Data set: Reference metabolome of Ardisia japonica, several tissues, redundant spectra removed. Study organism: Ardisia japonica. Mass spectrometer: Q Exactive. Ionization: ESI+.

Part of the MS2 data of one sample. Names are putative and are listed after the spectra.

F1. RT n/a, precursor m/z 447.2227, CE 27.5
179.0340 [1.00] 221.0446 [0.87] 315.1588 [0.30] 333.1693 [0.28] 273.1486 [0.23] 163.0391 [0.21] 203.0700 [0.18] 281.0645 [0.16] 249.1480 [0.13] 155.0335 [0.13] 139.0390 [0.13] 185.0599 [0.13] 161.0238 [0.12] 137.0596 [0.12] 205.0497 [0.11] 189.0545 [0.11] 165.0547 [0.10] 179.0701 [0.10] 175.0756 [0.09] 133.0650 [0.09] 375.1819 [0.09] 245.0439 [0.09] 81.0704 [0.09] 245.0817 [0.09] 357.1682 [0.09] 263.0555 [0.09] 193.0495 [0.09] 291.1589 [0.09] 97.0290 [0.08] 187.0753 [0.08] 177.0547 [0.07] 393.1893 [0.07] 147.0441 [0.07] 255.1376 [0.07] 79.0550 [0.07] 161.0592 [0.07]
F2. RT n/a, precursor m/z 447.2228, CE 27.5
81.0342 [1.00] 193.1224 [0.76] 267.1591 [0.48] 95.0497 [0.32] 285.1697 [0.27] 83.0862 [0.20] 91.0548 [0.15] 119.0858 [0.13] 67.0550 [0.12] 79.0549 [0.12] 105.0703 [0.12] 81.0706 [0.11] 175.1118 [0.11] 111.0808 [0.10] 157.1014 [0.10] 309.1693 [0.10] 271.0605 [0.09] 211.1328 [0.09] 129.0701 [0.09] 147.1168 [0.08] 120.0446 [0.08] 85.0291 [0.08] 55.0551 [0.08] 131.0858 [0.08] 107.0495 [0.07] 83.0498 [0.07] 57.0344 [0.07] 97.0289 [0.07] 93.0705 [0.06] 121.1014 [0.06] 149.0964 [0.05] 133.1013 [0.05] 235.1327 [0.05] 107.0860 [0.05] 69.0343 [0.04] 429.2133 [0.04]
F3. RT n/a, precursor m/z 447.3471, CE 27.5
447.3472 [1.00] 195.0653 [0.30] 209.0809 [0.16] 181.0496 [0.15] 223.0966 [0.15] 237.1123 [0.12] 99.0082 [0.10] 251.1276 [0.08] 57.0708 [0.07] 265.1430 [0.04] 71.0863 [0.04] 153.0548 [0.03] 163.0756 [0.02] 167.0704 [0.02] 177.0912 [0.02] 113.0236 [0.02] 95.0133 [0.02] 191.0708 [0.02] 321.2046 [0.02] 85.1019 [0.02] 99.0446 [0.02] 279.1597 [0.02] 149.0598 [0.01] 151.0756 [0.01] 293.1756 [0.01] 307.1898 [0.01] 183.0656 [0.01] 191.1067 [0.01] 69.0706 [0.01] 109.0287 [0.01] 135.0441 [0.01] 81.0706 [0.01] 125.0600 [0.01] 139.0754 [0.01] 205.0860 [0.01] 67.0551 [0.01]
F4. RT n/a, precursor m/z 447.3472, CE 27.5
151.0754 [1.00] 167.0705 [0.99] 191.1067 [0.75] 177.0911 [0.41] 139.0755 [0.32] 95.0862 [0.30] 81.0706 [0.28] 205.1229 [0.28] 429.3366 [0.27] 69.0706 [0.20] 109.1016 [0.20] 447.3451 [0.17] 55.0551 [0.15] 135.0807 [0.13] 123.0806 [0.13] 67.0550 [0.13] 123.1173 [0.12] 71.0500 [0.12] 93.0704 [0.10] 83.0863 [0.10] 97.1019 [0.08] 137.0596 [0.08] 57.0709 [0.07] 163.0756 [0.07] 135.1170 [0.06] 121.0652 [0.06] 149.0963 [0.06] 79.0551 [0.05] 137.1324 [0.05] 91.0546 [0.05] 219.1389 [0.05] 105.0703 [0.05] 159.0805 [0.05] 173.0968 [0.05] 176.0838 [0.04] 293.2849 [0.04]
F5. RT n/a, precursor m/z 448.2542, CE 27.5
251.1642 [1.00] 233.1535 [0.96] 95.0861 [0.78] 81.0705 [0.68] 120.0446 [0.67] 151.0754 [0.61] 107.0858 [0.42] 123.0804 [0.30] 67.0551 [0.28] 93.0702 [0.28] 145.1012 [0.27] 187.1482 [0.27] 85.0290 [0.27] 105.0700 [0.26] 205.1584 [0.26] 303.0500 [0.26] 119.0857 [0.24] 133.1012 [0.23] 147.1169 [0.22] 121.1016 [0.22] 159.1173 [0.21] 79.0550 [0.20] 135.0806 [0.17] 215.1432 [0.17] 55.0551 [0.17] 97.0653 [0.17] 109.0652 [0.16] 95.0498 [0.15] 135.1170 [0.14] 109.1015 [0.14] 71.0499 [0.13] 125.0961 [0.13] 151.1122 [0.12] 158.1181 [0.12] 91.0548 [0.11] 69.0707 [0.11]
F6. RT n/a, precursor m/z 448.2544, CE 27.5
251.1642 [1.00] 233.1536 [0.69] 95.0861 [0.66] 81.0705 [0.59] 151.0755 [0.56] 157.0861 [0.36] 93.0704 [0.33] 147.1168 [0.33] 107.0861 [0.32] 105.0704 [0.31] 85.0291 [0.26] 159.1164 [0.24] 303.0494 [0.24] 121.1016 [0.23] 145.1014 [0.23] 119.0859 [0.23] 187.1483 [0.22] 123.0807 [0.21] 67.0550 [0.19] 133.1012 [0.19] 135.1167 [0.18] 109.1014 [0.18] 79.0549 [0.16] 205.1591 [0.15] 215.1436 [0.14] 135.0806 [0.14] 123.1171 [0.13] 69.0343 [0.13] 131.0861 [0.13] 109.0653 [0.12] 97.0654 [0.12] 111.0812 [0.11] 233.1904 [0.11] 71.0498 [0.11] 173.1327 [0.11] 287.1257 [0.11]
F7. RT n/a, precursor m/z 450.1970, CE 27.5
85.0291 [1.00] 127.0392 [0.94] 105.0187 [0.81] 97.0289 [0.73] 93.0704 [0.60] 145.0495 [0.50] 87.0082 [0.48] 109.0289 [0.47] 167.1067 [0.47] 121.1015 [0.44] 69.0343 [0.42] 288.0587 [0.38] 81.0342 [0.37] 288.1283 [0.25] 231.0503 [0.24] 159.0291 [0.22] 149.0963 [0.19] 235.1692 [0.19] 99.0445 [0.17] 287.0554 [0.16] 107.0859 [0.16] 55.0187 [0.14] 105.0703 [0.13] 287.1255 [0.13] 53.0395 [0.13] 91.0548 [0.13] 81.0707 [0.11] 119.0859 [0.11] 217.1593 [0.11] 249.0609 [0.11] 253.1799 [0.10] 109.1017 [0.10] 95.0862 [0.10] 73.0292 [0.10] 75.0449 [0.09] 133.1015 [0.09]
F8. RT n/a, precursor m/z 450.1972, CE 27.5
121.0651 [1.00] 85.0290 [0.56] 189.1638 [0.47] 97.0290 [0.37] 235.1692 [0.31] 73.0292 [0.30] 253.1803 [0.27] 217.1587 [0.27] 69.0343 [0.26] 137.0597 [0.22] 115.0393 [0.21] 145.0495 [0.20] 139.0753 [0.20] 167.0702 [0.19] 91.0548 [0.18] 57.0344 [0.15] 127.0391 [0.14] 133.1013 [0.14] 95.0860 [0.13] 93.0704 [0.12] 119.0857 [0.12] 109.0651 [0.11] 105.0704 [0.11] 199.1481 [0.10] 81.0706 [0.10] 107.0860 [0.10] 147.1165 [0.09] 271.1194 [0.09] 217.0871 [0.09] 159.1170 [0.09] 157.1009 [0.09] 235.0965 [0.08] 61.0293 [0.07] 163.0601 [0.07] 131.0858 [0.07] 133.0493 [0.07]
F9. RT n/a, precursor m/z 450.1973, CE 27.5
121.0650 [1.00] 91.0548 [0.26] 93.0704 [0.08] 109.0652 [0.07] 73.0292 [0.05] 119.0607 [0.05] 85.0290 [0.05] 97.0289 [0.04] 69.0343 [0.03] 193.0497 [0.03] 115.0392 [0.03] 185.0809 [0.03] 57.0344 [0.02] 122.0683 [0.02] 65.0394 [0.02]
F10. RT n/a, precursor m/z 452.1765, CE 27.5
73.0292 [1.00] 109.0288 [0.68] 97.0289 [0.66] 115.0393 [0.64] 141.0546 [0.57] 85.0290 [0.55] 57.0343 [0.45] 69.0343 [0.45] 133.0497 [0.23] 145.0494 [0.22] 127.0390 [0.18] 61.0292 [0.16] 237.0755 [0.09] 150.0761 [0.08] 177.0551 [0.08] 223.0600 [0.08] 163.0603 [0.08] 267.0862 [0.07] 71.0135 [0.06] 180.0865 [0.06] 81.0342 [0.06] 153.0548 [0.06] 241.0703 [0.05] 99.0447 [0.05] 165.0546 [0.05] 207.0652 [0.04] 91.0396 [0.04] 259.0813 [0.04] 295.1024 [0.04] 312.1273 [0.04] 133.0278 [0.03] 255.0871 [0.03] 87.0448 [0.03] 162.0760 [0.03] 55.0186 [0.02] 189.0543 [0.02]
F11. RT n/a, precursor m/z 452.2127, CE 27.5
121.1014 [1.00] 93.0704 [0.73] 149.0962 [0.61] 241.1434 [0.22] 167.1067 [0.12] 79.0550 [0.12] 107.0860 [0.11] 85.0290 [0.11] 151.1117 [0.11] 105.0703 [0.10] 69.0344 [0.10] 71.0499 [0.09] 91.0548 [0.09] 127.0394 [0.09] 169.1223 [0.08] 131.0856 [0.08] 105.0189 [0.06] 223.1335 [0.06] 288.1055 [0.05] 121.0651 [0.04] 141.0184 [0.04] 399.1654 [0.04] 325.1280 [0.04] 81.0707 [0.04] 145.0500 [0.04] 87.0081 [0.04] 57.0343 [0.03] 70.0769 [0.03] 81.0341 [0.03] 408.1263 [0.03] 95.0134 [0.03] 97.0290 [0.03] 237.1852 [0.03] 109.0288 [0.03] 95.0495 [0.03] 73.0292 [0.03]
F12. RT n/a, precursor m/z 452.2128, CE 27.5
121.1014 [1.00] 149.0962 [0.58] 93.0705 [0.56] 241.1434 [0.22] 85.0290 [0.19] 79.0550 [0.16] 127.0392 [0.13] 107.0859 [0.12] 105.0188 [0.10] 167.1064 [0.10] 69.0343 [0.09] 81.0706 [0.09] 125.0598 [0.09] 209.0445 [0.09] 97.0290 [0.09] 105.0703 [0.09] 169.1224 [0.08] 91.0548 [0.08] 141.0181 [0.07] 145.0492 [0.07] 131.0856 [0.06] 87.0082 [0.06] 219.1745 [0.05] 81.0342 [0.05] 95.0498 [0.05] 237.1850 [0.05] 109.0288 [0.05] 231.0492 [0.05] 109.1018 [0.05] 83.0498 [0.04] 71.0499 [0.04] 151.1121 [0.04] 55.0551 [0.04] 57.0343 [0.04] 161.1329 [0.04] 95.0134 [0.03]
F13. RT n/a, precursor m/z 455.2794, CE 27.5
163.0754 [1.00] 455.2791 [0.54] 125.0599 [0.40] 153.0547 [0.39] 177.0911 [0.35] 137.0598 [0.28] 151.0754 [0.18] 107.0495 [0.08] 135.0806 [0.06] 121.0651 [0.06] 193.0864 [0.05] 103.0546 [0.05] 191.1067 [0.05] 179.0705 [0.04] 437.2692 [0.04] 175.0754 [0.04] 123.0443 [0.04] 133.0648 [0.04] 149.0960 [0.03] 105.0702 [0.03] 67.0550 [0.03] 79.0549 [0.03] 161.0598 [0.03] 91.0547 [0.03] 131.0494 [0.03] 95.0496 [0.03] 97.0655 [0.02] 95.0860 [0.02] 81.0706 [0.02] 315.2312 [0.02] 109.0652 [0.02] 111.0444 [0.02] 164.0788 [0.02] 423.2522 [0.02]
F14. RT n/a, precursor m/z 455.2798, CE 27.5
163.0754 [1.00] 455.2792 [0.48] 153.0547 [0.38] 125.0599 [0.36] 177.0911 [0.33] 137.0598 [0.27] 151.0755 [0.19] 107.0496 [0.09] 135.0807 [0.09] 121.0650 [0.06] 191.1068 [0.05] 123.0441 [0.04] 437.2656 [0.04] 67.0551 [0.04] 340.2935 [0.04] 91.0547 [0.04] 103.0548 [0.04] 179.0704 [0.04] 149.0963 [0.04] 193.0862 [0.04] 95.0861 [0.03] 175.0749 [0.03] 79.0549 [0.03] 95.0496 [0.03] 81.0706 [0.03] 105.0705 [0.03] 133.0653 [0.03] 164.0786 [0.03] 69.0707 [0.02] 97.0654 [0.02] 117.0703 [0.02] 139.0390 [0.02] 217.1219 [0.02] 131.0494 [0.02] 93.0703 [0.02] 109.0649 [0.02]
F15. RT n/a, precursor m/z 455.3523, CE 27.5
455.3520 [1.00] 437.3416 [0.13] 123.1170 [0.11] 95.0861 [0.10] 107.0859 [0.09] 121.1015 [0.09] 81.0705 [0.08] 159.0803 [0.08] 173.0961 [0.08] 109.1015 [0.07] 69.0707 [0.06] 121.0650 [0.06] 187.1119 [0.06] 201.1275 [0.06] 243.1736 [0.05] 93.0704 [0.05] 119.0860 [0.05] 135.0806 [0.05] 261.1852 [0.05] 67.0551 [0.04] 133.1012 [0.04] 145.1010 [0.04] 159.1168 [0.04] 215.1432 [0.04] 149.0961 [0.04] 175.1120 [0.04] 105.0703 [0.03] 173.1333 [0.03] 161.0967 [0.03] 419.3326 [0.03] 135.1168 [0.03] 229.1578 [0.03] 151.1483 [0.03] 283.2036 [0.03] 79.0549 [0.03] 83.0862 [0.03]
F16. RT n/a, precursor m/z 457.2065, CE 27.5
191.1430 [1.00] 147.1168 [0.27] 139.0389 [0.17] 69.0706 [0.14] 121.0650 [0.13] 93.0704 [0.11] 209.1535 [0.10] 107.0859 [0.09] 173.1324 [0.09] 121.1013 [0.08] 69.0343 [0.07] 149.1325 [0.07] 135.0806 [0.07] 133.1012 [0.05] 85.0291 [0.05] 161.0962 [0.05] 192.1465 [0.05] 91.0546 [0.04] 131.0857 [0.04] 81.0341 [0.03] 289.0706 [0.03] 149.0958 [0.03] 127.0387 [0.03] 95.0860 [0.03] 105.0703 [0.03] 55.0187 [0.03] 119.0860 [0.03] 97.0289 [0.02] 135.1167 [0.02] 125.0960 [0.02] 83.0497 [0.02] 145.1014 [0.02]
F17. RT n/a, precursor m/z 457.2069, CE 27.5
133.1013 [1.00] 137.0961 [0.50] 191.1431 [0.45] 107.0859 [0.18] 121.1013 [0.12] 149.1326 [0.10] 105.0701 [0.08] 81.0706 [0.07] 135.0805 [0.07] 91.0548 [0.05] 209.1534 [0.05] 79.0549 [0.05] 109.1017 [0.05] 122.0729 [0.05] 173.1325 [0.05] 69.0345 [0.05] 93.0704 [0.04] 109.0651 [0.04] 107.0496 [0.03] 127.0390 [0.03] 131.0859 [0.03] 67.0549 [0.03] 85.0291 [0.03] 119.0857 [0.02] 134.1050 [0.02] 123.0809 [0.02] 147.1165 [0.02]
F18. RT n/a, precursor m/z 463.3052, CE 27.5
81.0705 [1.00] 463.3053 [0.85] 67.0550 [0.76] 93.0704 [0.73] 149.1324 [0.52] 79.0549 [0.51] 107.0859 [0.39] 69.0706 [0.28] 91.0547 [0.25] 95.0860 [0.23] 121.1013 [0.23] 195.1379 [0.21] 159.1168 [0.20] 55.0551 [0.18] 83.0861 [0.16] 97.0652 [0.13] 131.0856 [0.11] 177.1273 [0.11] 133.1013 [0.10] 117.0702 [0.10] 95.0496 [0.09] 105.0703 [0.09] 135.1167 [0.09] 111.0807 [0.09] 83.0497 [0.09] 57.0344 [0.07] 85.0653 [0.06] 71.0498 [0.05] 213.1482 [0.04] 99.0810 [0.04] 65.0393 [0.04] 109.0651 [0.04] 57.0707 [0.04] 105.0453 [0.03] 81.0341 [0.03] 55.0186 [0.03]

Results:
F1 (447.2227): C21H35O10+ fits the precursor and fragments; [M+H]+ of C21H34O10. Structure not assigned.
Annotated peaks: m/z 79.0550 C6H7+ | m/z 81.0704 C6H9+ | m/z 97.0290 C5H5O2+ | m/z 133.0650 C9H9O+ | m/z 137.0596 C8H9O2+ | m/z 139.0390 C7H7O3+ | m/z 147.0441 C9H7O2+ | m/z 155.0335 C7H7O4+ | m/z 161.0238 C9H5O3+ | m/z 161.0592 C10H9O2+ | m/z 163.0391 C9H7O3+ | m/z 165.0547 C9H9O3+ | m/z 175.0756 C11H11O2+ | m/z 177.0547 C10H9O3+ | m/z 179.0340 C9H7O4+ | m/z 179.0701 C10H11O3+ | m/z 185.0599 C12H9O2+ | m/z 187.0753 C12H11O2+ | m/z 189.0545 C11H9O3+ | m/z 193.0495 C10H9O4+ | m/z 203.0700 C12H11O3+ | m/z 205.0497 C11H9O4+ | m/z 221.0446 C11H9O5+ | m/z 245.0439 C13H9O5+ | m/z 245.0817 C14H13O4+ | m/z 249.1480 C15H21O3+ | m/z 315.1588 C19H23O4+ | m/z 333.1693 C19H25O5+
F2 (447.2228): Composition C21H35O10+; not identified further.
Annotated peaks: m/z 55.0551 C4H7+ | m/z 57.0344 C3H5O+ | m/z 67.0550 C5H7+ | m/z 69.0343 C4H5O+ | m/z 79.0549 C6H7+ | m/z 81.0342 C5H5O+ | m/z 81.0706 C6H9+ | m/z 83.0498 C5H7O+ | m/z 83.0862 C6H11+ | m/z 85.0291 C4H5O2+ | m/z 91.0548 C7H7+ | m/z 93.0705 C7H9+ | m/z 95.0497 C6H7O+ | m/z 97.0289 C5H5O2+ | m/z 105.0703 C8H9+ | m/z 107.0495 C7H7O+ | m/z 107.0860 C8H11+ | m/z 111.0808 C7H11O+ | m/z 119.0858 C9H11+ | m/z 121.1014 C9H13+ | m/z 129.0701 C10H9+ | m/z 131.0858 C10H11+ | m/z 133.1013 C10H13+ | m/z 147.1168 C11H15+ | m/z 149.0964 C10H13O+ | m/z 157.1014 C12H13+ | m/z 175.1118 C12H15O+ | m/z 193.1224 C12H17O2+ | m/z 211.1328 C12H19O3+ | m/z 235.1327 C14H19O3+ | m/z 267.1591 C15H23O4+ | m/z 285.1697 C15H25O5+ | m/z 309.1693 C17H25O5+ | m/z 429.2133 C21H33O9+ loss of H2O
F3 (447.3471): Composition C28H47O4+; not identified further.
Candidates for C28H46O4 [M+H]+, with the chance of each: 7% CCCCCCCCCCCCCCCCCC1CC(=O)c2c(O)c(C)c(O)c(C)c2O1 | 3% CCCCC=CCCCCCCCCCCCCCCCC1=C(O)C(=O)C(C)=C(O)C1=O | 3% CCCCC=CCCCCCCCCCCCCCCCCC1=C(O)C(=O)C=C(O)C1=O (in silico) | 87% none of these
Annotated peaks: m/z 57.0708 C4H9+ | m/z 69.0706 C5H9+ | m/z 71.0863 C5H11+ | m/z 85.1019 C6H13+ | m/z 95.0133 C5H3O2+ | m/z 99.0082 C4H3O3+ | m/z 99.0446 C5H7O2+ | m/z 109.0287 C6H5O2+ | m/z 113.0236 C5H5O3+ | m/z 135.0441 C8H7O2+ | m/z 149.0598 C9H9O2+ | m/z 151.0756 C9H11O2+ | m/z 153.0548 C8H9O3+ | m/z 163.0756 C10H11O2+ | m/z 167.0704 C9H11O3+ | m/z 177.0912 C11H13O2+ | m/z 181.0496 C9H9O4+ | m/z 183.0656 C9H11O4+ | m/z 191.0708 C11H11O3+ | m/z 191.1067 C12H15O2+ | m/z 195.0653 C10H11O4+ | m/z 209.0809 C11H13O4+ | m/z 223.0966 C12H15O4+ | m/z 237.1123 C13H17O4+ | m/z 251.1276 C14H19O4+ | m/z 265.1430 C15H21O4+ | m/z 279.1597 C16H23O4+ | m/z 293.1756 C17H25O4+ | m/z 307.1898 C18H27O4+ | m/z 447.3472 C28H47O4+ precursor
F4 (447.3472): Composition C28H47O4+; not identified further. Likely class: Prenol lipids.
Annotated peaks: m/z 55.0551 C4H7+ | m/z 57.0709 C4H9+ | m/z 67.0550 C5H7+ | m/z 69.0706 C5H9+ | m/z 71.0500 C4H7O+ | m/z 79.0551 C6H7+ | m/z 81.0706 C6H9+ | m/z 83.0863 C6H11+ | m/z 91.0546 C7H7+ | m/z 93.0704 C7H9+ | m/z 95.0862 C7H11+ | m/z 97.1019 C7H13+ | m/z 105.0703 C8H9+ | m/z 109.1016 C8H13+ | m/z 121.0652 C8H9O+ | m/z 123.0806 C8H11O+ | m/z 123.1173 C9H15+ | m/z 135.0807 C9H11O+ | m/z 135.1170 C10H15+ | m/z 137.0596 C8H9O2+ | m/z 137.1324 C10H17+ | m/z 139.0755 C8H11O2+ | m/z 149.0963 C10H13O+ | m/z 151.0754 C9H11O2+ | m/z 159.0805 C11H11O+ | m/z 163.0756 C10H11O2+ | m/z 167.0705 C9H11O3+ | m/z 173.0968 C12H13O+ | m/z 177.0911 C11H13O2+ | m/z 191.1067 C12H15O2+ | m/z 205.1229 C13H17O2+ | m/z 219.1389 C14H19O2+ | m/z 293.2849 C20H37O+ | m/z 429.3366 C28H45O3+ loss of H2O | m/z 447.3451 C28H47O4+ precursor
F5 (448.2542): Composition C21H38NO9+; not identified further.
Annotated peaks: m/z 55.0551 C4H7+ | m/z 67.0551 C5H7+ | m/z 69.0707 C5H9+ | m/z 71.0499 C4H7O+ | m/z 79.0550 C6H7+ | m/z 81.0705 C6H9+ | m/z 85.0290 C4H5O2+ | m/z 91.0548 C7H7+ | m/z 93.0702 C7H9+ | m/z 95.0498 C6H7O+ | m/z 95.0861 C7H11+ | m/z 97.0653 C6H9O+ | m/z 105.0700 C8H9+ | m/z 107.0858 C8H11+ | m/z 109.0652 C7H9O+ | m/z 109.1015 C8H13+ | m/z 119.0857 C9H11+ | m/z 121.1016 C9H13+ | m/z 123.0804 C8H11O+ | m/z 125.0961 C8H13O+ | m/z 133.1012 C10H13+ | m/z 135.0806 C9H11O+ | m/z 135.1170 C10H15+ | m/z 145.1012 C11H13+ | m/z 147.1169 C11H15+ | m/z 151.0754 C9H11O2+ | m/z 151.1122 C10H15O+ | m/z 158.1181 C8H16NO2+ | m/z 159.1173 C12H15+ | m/z 187.1482 C14H19+ | m/z 205.1584 C14H21O+ | m/z 215.1432 C15H19O+ | m/z 233.1535 C15H21O2+ | m/z 251.1642 C15H23O3+
F6 (448.2544): Composition C21H38NO9+; not identified further.
Annotated peaks: m/z 67.0550 C5H7+ | m/z 69.0343 C4H5O+ | m/z 71.0498 C4H7O+ | m/z 79.0549 C6H7+ | m/z 81.0705 C6H9+ | m/z 85.0291 C4H5O2+ | m/z 93.0704 C7H9+ | m/z 95.0861 C7H11+ | m/z 97.0654 C6H9O+ | m/z 105.0704 C8H9+ | m/z 107.0861 C8H11+ | m/z 109.0653 C7H9O+ | m/z 109.1014 C8H13+ | m/z 111.0812 C7H11O+ | m/z 119.0859 C9H11+ | m/z 121.1016 C9H13+ | m/z 123.0807 C8H11O+ | m/z 123.1171 C9H15+ | m/z 131.0861 C10H11+ | m/z 133.1012 C10H13+ | m/z 135.0806 C9H11O+ | m/z 135.1167 C10H15+ | m/z 145.1014 C11H13+ | m/z 147.1168 C11H15+ | m/z 151.0755 C9H11O2+ | m/z 157.0861 C8H13O3+ | m/z 159.1164 C12H15+ | m/z 173.1327 C13H17+ | m/z 187.1483 C14H19+ | m/z 205.1591 C14H21O+ | m/z 215.1436 C15H19O+ | m/z 233.1536 C15H21O2+ | m/z 233.1904 C16H25O+ | m/z 251.1642 C15H23O3+
F7 (450.1970): Composition C19H32NO11+; not identified further.
Annotated peaks: m/z 53.0395 C4H5+ | m/z 55.0187 C3H3O+ | m/z 69.0343 C4H5O+ | m/z 73.0292 C3H5O2+ | m/z 75.0449 C3H7O2+ | m/z 81.0342 C5H5O+ | m/z 81.0707 C6H9+ | m/z 85.0291 C4H5O2+ | m/z 87.0082 C3H3O3+ | m/z 91.0548 C7H7+ | m/z 93.0704 C7H9+ | m/z 95.0862 C7H11+ | m/z 97.0289 C5H5O2+ | m/z 99.0445 C5H7O2+ | m/z 105.0187 C3H5O4+ | m/z 105.0703 C8H9+ | m/z 107.0859 C8H11+ | m/z 109.0289 C6H5O2+ | m/z 109.1017 C8H13+ | m/z 119.0859 C9H11+ | m/z 121.1015 C9H13+ | m/z 127.0392 C6H7O3+ | m/z 133.1015 C10H13+ | m/z 145.0495 C6H9O4+ | m/z 149.0963 C10H13O+ | m/z 159.0291 C6H7O5+ | m/z 167.1067 C10H15O2+ | m/z 217.1593 C15H21O+ | m/z 231.0503 C9H11O7+ | m/z 235.1692 C15H23O2+ | m/z 249.0609 C9H13O8+ | m/z 253.1799 C15H25O3+ | m/z 288.1283 C9H22NO9+
F8 (450.1972): Ion C19H32NO11+, likely [M+NH4]+ of C19H28O11; structure open.
Candidates for C19H28O11 [M+NH4]+, with the chance of each: 15% OCC1OC(OCCc2ccc(O)cc2)C(OC2OCC(O)C(O)C2O)C(O)C1O | 9% OCCc1ccc(OC2OC(COC3OCC(O)C(O)C3O)C(O)C(O)C2O)cc1 | 4% Oc1ccc(CCOC2OC(COC3OCC(O)C(O)C3O)C(O)C(O)C2O)cc1 | 72% none of these
Annotated peaks: m/z 57.0344 C3H5O+ | m/z 61.0293 C2H5O2+ | m/z 69.0343 C4H5O+ | m/z 73.0292 C3H5O2+ | m/z 81.0706 C6H9+ | m/z 85.0290 C4H5O2+ | m/z 91.0548 C7H7+ | m/z 93.0704 C7H9+ | m/z 95.0860 C7H11+ | m/z 97.0290 C5H5O2+ | m/z 105.0704 C8H9+ | m/z 107.0860 C8H11+ | m/z 109.0651 C7H9O+ | m/z 115.0393 C5H7O3+ | m/z 119.0857 C9H11+ | m/z 121.0651 C8H9O+ | m/z 127.0391 C6H7O3+ | m/z 131.0858 C10H11+ | m/z 133.0493 C5H9O4+ | m/z 133.1013 C10H13+ | m/z 137.0597 C8H9O2+ | m/z 139.0753 C8H11O2+ | m/z 145.0495 C6H9O4+ | m/z 147.1165 C11H15+ | m/z 157.1009 C12H13+ | m/z 159.1170 C12H15+ | m/z 163.0601 C6H11O5+ | m/z 167.0702 C9H11O3+ | m/z 189.1638 C14H21+ | m/z 199.1481 C15H19+ | m/z 217.1587 C15H21O+ | m/z 235.0965 C13H15O4+ | m/z 235.1692 C15H23O2+ | m/z 253.1803 C15H25O3+
F9 (450.1973): Ion C19H32NO11+, likely [M+NH4]+ of C19H28O11; structure open.
Annotated peaks: m/z 73.0292 C3H5O2+ | m/z 85.0290 C4H5O2+ | m/z 91.0548 C7H7+ | m/z 93.0704 C7H9+ | m/z 109.0652 C7H9O+ | m/z 121.0650 C8H9O+
F10 (452.1765): Ion C18H30NO12+, likely [M+NH4]+ of C18H26O12; structure open. Likely class: Organooxygen compounds.
Candidates for C18H26O12 [M+NH4]+, with the chance of each: 30% COc1cc(OC2OC(COC3OCC(O)C(O)C3O)C(O)C(O)C2O)ccc1O | 11% Capparoside a, COc1cc(O)ccc1OC1OC(COC2OCC(O)C(O)C2O)C(O)C(O)C1O | 59% none of these
Annotated peaks: m/z 57.0343 C3H5O+ | m/z 61.0292 C2H5O2+ | m/z 69.0343 C4H5O+ | m/z 71.0135 C3H3O2+ | m/z 73.0292 C3H5O2+ | m/z 81.0342 C5H5O+ | m/z 85.0290 C4H5O2+ | m/z 97.0289 C5H5O2+ | m/z 99.0447 C5H7O2+ | m/z 109.0288 C6H5O2+ | m/z 115.0393 C5H7O3+ | m/z 127.0390 C6H7O3+ | m/z 133.0497 C5H9O4+ | m/z 141.0546 C7H9O3+ | m/z 145.0494 C6H9O4+ | m/z 150.0761 C5H12NO4+ | m/z 153.0548 C8H9O3+ | m/z 163.0603 C6H11O5+ | m/z 165.0546 C9H9O3+ | m/z 177.0551 C10H9O3+ | m/z 180.0865 C6H14NO5+ | m/z 207.0652 C11H11O4+ | m/z 223.0600 C11H11O5+ | m/z 237.0755 C12H13O5+ | m/z 241.0703 C11H13O6+
F11 (452.2127): Ion C19H34NO11+, likely [M+NH4]+ of C19H30O11; structure open.
Annotated peaks: m/z 69.0344 C4H5O+ | m/z 71.0499 C4H7O+ | m/z 79.0550 C6H7+ | m/z 85.0290 C4H5O2+ | m/z 91.0548 C7H7+ | m/z 93.0704 C7H9+ | m/z 105.0189 C3H5O4+ | m/z 105.0703 C8H9+ | m/z 107.0860 C8H11+ | m/z 121.0651 C8H9O+ | m/z 121.1014 C9H13+ | m/z 127.0394 C6H7O3+ | m/z 131.0856 C10H11+ | m/z 141.0184 C6H5O4+ | m/z 149.0962 C10H13O+ | m/z 151.1117 C10H15O+ | m/z 167.1067 C10H15O2+ | m/z 169.1223 C10H17O2+ | m/z 223.1335 C13H19O3+ | m/z 241.1434 C13H21O4+ | m/z 325.1280 C16H21O7+ | m/z 399.1654 C19H27O9+ loss of 2 H2O + NH3
F12 (452.2128): Ion C19H34NO11+, likely [M+NH4]+ of C19H30O11; structure open.
Annotated peaks: m/z 69.0343 C4H5O+ | m/z 79.0550 C6H7+ | m/z 81.0342 C5H5O+ | m/z 81.0706 C6H9+ | m/z 83.0498 C5H7O+ | m/z 85.0290 C4H5O2+ | m/z 87.0082 C3H3O3+ | m/z 91.0548 C7H7+ | m/z 93.0705 C7H9+ | m/z 95.0498 C6H7O+ | m/z 97.0290 C5H5O2+ | m/z 105.0188 C3H5O4+ | m/z 105.0703 C8H9+ | m/z 107.0859 C8H11+ | m/z 109.0288 C6H5O2+ | m/z 109.1018 C8H13+ | m/z 121.1014 C9H13+ | m/z 125.0598 C7H9O2+ | m/z 127.0392 C6H7O3+ | m/z 131.0856 C10H11+ | m/z 141.0181 C6H5O4+ | m/z 145.0492 C6H9O4+ | m/z 149.0962 C10H13O+ | m/z 167.1064 C10H15O2+ | m/z 169.1224 C10H17O2+ | m/z 209.0445 C10H9O5+ | m/z 219.1745 C15H23O+ | m/z 231.0492 C9H11O7+ | m/z 237.1850 C15H25O2+ | m/z 241.1434 C13H21O4+
F13 (455.2794): Composition C28H39O5+; not identified further.
Annotated peaks: m/z 103.0546 C8H7+ | m/z 107.0495 C7H7O+ | m/z 121.0651 C8H9O+ | m/z 125.0599 C7H9O2+ | m/z 135.0806 C9H11O+ | m/z 137.0598 C8H9O2+ | m/z 151.0754 C9H11O2+ | m/z 153.0547 C8H9O3+ | m/z 163.0754 C10H11O2+ | m/z 177.0911 C11H13O2+ | m/z 179.0705 C10H11O3+ | m/z 191.1067 C12H15O2+ | m/z 193.0864 C11H13O3+ | m/z 455.2791 C28H39O5+ precursor
F14 (455.2798): Composition C28H39O5+; not identified further.
Annotated peaks: m/z 107.0496 C7H7O+ | m/z 121.0650 C8H9O+ | m/z 123.0441 C7H7O2+ | m/z 125.0599 C7H9O2+ | m/z 135.0807 C9H11O+ | m/z 137.0598 C8H9O2+ | m/z 151.0755 C9H11O2+ | m/z 153.0547 C8H9O3+ | m/z 163.0754 C10H11O2+ | m/z 177.0911 C11H13O2+ | m/z 191.1068 C12H15O2+ | m/z 455.2792 C28H39O5+ precursor
F15 (455.3523): Ion C30H47O3+, likely [M+H]+ of C30H46O3; structure open.
Annotated peaks: m/z 67.0551 C5H7+ | m/z 69.0707 C5H9+ | m/z 79.0549 C6H7+ | m/z 81.0705 C6H9+ | m/z 83.0862 C6H11+ | m/z 93.0704 C7H9+ | m/z 95.0861 C7H11+ | m/z 105.0703 C8H9+ | m/z 107.0859 C8H11+ | m/z 109.1015 C8H13+ | m/z 119.0860 C9H11+ | m/z 121.0650 C8H9O+ | m/z 121.1015 C9H13+ | m/z 123.1170 C9H15+ | m/z 133.1012 C10H13+ | m/z 135.0806 C9H11O+ | m/z 135.1168 C10H15+ | m/z 145.1010 C11H13+ | m/z 149.0961 C10H13O+ | m/z 151.1483 C11H19+ | m/z 159.0803 C11H11O+ | m/z 159.1168 C12H15+ | m/z 161.0967 C11H13O+ | m/z 173.0961 C12H13O+ | m/z 173.1333 C13H17+ | m/z 175.1120 C12H15O+ | m/z 187.1119 C13H15O+ | m/z 201.1275 C14H17O+ | m/z 215.1432 C15H19O+ | m/z 243.1736 C17H23O+ | m/z 261.1852 C17H25O2+ | m/z 437.3416 C30H45O2+ loss of H2O | m/z 455.3520 C30H47O3+ precursor
F16 (457.2065): Ion C22H33O10+, likely [M+H]+ of C22H32O10; structure open.
Candidates for C22H32O10 [M+H]+, with the chance of each: 17% CC1=CC(=O)CC(C)(C)C1C=CC(C)OC1OC(COC(=O)CC(=O)O)C(O)C(O)C1O (in silico) | 83% none of these
Annotated peaks: m/z 69.0343 C4H5O+ | m/z 69.0706 C5H9+ | m/z 85.0291 C4H5O2+ | m/z 93.0704 C7H9+ | m/z 107.0859 C8H11+ | m/z 121.0650 C8H9O+ | m/z 121.1013 C9H13+ | m/z 133.1012 C10H13+ | m/z 135.0806 C9H11O+ | m/z 139.0389 C7H7O3+ | m/z 147.1168 C11H15+ | m/z 149.1325 C11H17+ | m/z 161.0962 C11H13O+ | m/z 173.1324 C13H17+ | m/z 191.1430 C13H19O+ | m/z 209.1535 C13H21O2+
F17 (457.2069): Composition C22H33O10+; not identified further. Likely class: Fatty Acyls.
Annotated peaks: m/z 69.0345 C4H5O+ | m/z 79.0549 C6H7+ | m/z 81.0706 C6H9+ | m/z 91.0548 C7H7+ | m/z 105.0701 C8H9+ | m/z 107.0859 C8H11+ | m/z 109.1017 C8H13+ | m/z 121.1013 C9H13+ | m/z 133.1013 C10H13+ | m/z 135.0805 C9H11O+ | m/z 137.0961 C9H13O+ | m/z 149.1326 C11H17+ | m/z 173.1325 C13H17+ | m/z 191.1431 C13H19O+ | m/z 209.1534 C13H21O2+
F18 (463.3052): Composition C27H43O6+; not identified further.
Annotated peaks: m/z 55.0551 C4H7+ | m/z 57.0344 C3H5O+ | m/z 65.0393 C5H5+ | m/z 67.0550 C5H7+ | m/z 69.0706 C5H9+ | m/z 71.0498 C4H7O+ | m/z 79.0549 C6H7+ | m/z 81.0705 C6H9+ | m/z 83.0497 C5H7O+ | m/z 83.0861 C6H11+ | m/z 85.0653 C5H9O+ | m/z 91.0547 C7H7+ | m/z 93.0704 C7H9+ | m/z 95.0496 C6H7O+ | m/z 95.0860 C7H11+ | m/z 97.0652 C6H9O+ | m/z 99.0810 C6H11O+ | m/z 105.0703 C8H9+ | m/z 107.0859 C8H11+ | m/z 109.0651 C7H9O+ | m/z 111.0807 C7H11O+ | m/z 117.0702 C9H9+ | m/z 121.1013 C9H13+ | m/z 131.0856 C10H11+ | m/z 133.1013 C10H13+ | m/z 135.1167 C10H15+ | m/z 149.1324 C11H17+ | m/z 159.1168 C12H15+ | m/z 177.1273 C12H17O+ | m/z 195.1379 C12H19O2+ | m/z 213.1482 C12H21O3+ | m/z 463.3053 C27H43O6+ precursor
